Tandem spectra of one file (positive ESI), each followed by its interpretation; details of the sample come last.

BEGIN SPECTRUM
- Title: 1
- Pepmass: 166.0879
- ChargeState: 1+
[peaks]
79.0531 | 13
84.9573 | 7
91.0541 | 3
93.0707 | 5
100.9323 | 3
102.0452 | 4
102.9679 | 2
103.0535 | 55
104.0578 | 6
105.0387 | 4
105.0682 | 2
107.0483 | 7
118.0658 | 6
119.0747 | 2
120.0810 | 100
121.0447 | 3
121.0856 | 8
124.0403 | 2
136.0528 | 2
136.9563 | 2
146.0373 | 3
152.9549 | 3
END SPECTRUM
Level 3: C9H11NO2 | [M+H]+ | Phenylalanine or isomer | NC(Cc1ccccc1)C(=O)O. Retention time: 2.1 min.
Peak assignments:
- 120.0810 = C8H10N+ (CH2O2 lost)
- 118.0658 = C8H8N+ (CH4O2 lost)
- 107.0483 = C7H7O+ (C2H5NO lost)
- 103.0535 = C8H7+ (CH5NO2 lost)
- 93.0707 = C7H9+ (C2H3NO2 lost)
- 91.0541 = C7H7+ (C2H5NO2 lost)
- 79.0531 = C6H7+ (C3H5NO2 lost)

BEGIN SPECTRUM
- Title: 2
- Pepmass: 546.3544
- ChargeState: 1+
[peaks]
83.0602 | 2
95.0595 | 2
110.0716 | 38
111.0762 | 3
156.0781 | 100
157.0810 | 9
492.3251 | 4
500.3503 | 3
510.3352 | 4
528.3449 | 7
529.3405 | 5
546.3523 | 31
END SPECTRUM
Likely formula C30H47N3O6 ([M+H]+, ion C30H48N3O6+). Retention time: 2.8 min.
Peak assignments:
- 546.3523 = C30H48N3O6+ (precursor)
- 528.3449 = C30H46N3O5+ (H2O lost)
- 156.0781 = C6H10N3O2+
- 110.0716 = C5H8N3+
Candidates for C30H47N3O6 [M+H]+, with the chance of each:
- 14% His-CA, CC(CCC(=O)NC(Cc1cnc[nH]1)C(=O)O)C1CCC2C3C(O)CC4CC(O)CCC4(C)C3CC(O)C12C
- 8% His-bMCA, CC(CCC(=O)NC(Cc1cnc[nH]1)C(=O)O)C1CCC2C3C(O)C(O)C4CC(O)CCC4(C)C3CCC12C (in silico)
- 78% other

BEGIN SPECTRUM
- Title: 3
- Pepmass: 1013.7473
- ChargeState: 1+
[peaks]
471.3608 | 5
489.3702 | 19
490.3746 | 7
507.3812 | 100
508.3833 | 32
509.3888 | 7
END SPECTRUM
[2M+H]+ of Ornithine-UDCA (C29H50N2O5); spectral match. CC(CCC(=O)NC(CCCN)C(=O)O)C1CCC2C3C(O)CC4CC(O)CCC4(C)C3CCC12C Could also be Ornithine-HDCA (CC(CCC(=O)NC(CCCN)C(=O)O)C1CCC2C3CC(O)C4CC(O)CCC4(C)C3CCC12C). Retention time: 3.9 min.

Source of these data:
MS platform: maXis
Run details: method: maXis Q-ToF LC-MS/MS; run type: standard; material: synthetic conjugated bile acid mixture (bile acids CA, CDCA, DCA, HDCA, UDCA, muricholic acids with amino acids)
Title: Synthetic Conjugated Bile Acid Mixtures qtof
